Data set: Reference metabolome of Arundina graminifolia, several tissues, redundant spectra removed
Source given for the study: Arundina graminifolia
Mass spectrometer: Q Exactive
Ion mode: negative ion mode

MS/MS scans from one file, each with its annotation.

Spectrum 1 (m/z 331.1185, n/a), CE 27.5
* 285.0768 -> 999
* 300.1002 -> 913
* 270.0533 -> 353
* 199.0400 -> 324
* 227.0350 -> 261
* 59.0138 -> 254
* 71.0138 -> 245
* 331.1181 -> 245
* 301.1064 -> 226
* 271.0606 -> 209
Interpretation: Composition C18H19O6-; not identified further.
Peaks: 59.0138 = C2H3O2- | 71.0138 = C3H3O2- | 199.0400 = C12H7O3- | 227.0350 = C13H7O4- | 270.0533 = C15H10O5-• | 285.0768 = C16H13O5- (C2H6O lost) | 300.1002 = C17H16O5-• | 331.1181 = C18H19O6- (precursor)

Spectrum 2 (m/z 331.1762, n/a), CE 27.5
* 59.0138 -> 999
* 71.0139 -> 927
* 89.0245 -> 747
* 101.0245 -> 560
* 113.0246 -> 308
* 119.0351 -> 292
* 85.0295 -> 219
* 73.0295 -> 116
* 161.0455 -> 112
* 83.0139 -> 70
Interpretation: C16H27O7-; most likely C16H28O7 as [M-H]-. No structure assigned.
Peaks: 59.0138 = C2H3O2- | 71.0139 = C3H3O2- | 73.0295 = C3H5O2- | 83.0139 = C4H3O2- | 85.0295 = C4H5O2- | 89.0245 = C3H5O3- | 101.0245 = C4H5O3- | 113.0246 = C5H5O3- | 119.0351 = C4H7O4- | 161.0455 = C6H9O5-

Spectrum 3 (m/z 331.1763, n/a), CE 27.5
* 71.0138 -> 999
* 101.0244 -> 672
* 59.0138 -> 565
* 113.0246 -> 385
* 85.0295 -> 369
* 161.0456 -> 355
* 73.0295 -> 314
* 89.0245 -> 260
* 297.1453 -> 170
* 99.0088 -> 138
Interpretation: C16H27O7-; most likely C16H28O7 as [M-H]-. No structure assigned. Likely class: Prenol lipids.
Peaks: 59.0138 = C2H3O2- | 71.0138 = C3H3O2- | 73.0295 = C3H5O2- | 85.0295 = C4H5O2- | 89.0245 = C3H5O3- | 99.0088 = C4H3O3- | 101.0244 = C4H5O3- | 113.0246 = C5H5O3- | 161.0456 = C6H9O5-

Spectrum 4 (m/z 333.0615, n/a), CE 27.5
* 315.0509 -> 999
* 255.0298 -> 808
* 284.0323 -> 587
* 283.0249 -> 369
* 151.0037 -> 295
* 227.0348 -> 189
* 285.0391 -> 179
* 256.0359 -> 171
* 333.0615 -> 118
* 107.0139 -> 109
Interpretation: C16H13O8-; most likely C16H14O8 as [M-H]-. No structure assigned.
Ranked candidates for C16H14O8 [M-H]-: COC1(c2ccc(O)cc2)Oc2cc(O)cc(O)c2C(=O)C1(O)O (0.12) | COC1(O)C(=O)c2c(O)cc(O)cc2OC1(O)c1ccc(O)cc1 (in silico) (0.07) | COC1(O)C(=O)c2c(O)cc(O)cc2OC1c1ccc(O)c(O)c1 (0.03) | COC(c1ccc(O)c(O)c1)C1(O)Oc2cc(O)cc(O)c2C1=O (in silico) (0.03) | other (0.75)
Peaks: 227.0348 = C13H7O4- | 315.0509 = C16H11O7- (H2O lost) | 333.0615 = C16H13O8- (precursor)

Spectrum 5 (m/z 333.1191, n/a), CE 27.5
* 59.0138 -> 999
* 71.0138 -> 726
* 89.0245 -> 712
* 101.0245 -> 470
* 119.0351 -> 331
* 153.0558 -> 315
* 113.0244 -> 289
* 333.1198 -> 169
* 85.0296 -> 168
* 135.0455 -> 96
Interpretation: C14H21O9-; most likely C14H22O9 as [M-H]-. No structure assigned.
Peaks: 59.0138 = C2H3O2- | 71.0138 = C3H3O2- | 85.0296 = C4H5O2- | 89.0245 = C3H5O3- | 101.0245 = C4H5O3- | 113.0244 = C5H5O3- | 119.0351 = C4H7O4- | 135.0455 = C8H7O2- | 153.0558 = C8H9O3- | 333.1198 = C14H21O9- (precursor)

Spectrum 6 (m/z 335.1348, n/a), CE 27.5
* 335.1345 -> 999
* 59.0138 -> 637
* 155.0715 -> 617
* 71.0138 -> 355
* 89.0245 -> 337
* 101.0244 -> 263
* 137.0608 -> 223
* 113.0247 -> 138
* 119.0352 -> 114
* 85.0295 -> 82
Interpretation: Composition C14H23O9-; not identified further.
Peaks: 59.0138 = C2H3O2- | 71.0138 = C3H3O2- | 85.0295 = C4H5O2- | 89.0245 = C3H5O3- | 101.0244 = C4H5O3- | 113.0247 = C5H5O3- | 119.0352 = C4H7O4- | 137.0608 = C8H9O2- | 155.0715 = C8H11O3- | 335.1345 = C14H23O9- (precursor)

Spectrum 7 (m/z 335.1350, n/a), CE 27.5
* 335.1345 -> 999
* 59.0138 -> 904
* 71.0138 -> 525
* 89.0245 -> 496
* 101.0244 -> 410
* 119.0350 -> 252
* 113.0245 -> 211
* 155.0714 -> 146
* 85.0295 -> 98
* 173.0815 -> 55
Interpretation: Composition C14H23O9-; not identified further.
Peaks: 59.0138 = C2H3O2- | 71.0138 = C3H3O2- | 85.0295 = C4H5O2- | 89.0245 = C3H5O3- | 101.0244 = C4H5O3- | 113.0245 = C5H5O3- | 119.0350 = C4H7O4- | 155.0714 = C8H11O3- | 173.0815 = C8H13O4- | 335.1345 = C14H23O9- (precursor)

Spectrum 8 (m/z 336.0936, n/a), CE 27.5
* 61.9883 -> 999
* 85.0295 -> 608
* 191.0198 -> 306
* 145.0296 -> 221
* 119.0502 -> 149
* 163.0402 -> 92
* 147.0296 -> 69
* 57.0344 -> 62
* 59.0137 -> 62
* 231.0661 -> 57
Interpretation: Level 4: C12H18NO10-.
Peaks: 57.0344 = C3H5O- | 59.0137 = C2H3O2- | 85.0295 = C4H5O2- | 119.0502 = C8H7O- | 145.0296 = C9H5O2- | 147.0296 = C5H7O5- | 163.0402 = C9H7O3- | 191.0198 = C6H7O7-

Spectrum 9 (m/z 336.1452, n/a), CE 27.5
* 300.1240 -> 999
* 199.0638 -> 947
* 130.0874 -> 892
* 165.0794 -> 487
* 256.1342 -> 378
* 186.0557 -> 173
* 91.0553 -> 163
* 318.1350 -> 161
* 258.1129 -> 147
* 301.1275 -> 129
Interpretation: C17H22NO6-; most likely C17H23NO6 as [M-H]-. No structure assigned. Likely class: Carboxylic acids and derivatives.
Ranked candidates for C17H23NO6 [M-H]-: CC(C)CC(NC(=O)C(O)(CC(=O)O)Cc1ccccc1)C(=O)O (in silico) (0.09) | CC(C)CC(NC(=O)CC(O)(Cc1ccccc1)C(=O)O)C(=O)O (in silico) (0.04) | CCC(C)C(NC(=O)CC(O)(Cc1ccccc1)C(=O)O)C(=O)O (in silico) (0.03) | other (0.84)
Peaks: 91.0553 = C7H7- | 130.0874 = C6H12NO2- | 165.0794 = C9H11NO2-• | 186.0557 = C11H8NO2- | 199.0638 = C12H9NO2-• | 256.1342 = C16H18NO2- (CH4O4 lost) | 300.1240 = C17H18NO4- (2 H2O lost) | 318.1350 = C17H20NO5- (H2O lost)

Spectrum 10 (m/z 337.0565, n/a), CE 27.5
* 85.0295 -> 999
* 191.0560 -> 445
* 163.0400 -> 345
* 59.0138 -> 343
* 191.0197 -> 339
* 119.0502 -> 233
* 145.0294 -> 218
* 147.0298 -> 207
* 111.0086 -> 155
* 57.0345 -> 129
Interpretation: C15H13O9-; most likely C15H14O9 as [M-H]-. No structure assigned.
Ranked candidates for C15H14O9 [M-H]-: O=C(C=Cc1ccc(O)cc1)OC(C(=O)O)C1OC(=O)C(O)C1O (in silico) (0.07) | O=C(O)CC(C(=O)O)C(OC(=O)C=Cc1ccc(O)cc1)C(=O)O (0.04) | O=C(O)CC(CC(=O)O)(OC(=O)C=Cc1ccc(O)cc1)C(=O)O (in silico) (0.04) | other (0.85)
Peaks: 57.0345 = C3H5O- | 59.0138 = C2H3O2- | 85.0295 = C4H5O2- | 111.0086 = C5H3O3- | 119.0502 = C8H7O- | 145.0294 = C9H5O2- | 147.0298 = C5H7O5- | 163.0400 = C9H7O3- | 191.0197 = C6H7O7-

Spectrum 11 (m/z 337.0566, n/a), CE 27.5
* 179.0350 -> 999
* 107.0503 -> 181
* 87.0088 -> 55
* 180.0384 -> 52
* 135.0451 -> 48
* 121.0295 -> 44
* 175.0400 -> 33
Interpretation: C15H13O9-; most likely C15H14O9 as [M-H]-. No structure assigned.
Ranked candidates for C15H14O9 [M-H]-: COC(=O)c1ccccc1C(=O)OC1=C(O)C(=O)OC1C(O)CO (in silico) (0.08) | COC(=O)c1ccccc1C(=O)OCC(O)C1OC(=O)C(O)=C1O (in silico) (0.07) | other (0.85)
Peaks: 87.0088 = C3H3O3- | 107.0503 = C7H7O- | 121.0295 = C7H5O2- | 135.0451 = C8H7O2- | 179.0350 = C9H7O4-

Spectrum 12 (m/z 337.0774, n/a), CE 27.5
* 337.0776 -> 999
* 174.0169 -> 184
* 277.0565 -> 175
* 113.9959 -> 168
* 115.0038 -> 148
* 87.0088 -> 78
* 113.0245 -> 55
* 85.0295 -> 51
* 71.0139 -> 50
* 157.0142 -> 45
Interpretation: [M-H]- of ascorbyl glucoside (C12H18O11); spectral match. O=C1OC(C(O)CO)C(O)=C1OC1OC(CO)C(O)C(O)C1O No standard was run, so an isomer is possible.
Peaks: 71.0139 = C3H3O2- | 85.0295 = C4H5O2- | 87.0088 = C3H3O3- | 113.0245 = C5H5O3- | 113.9959 = C4H2O4-• | 115.0038 = C4H3O4- | 157.0142 = C6H5O5- | 174.0169 = C6H6O6-• | 277.0565 = C10H13O9- (C2H4O2 lost) | 337.0776 = C12H17O11- (precursor)
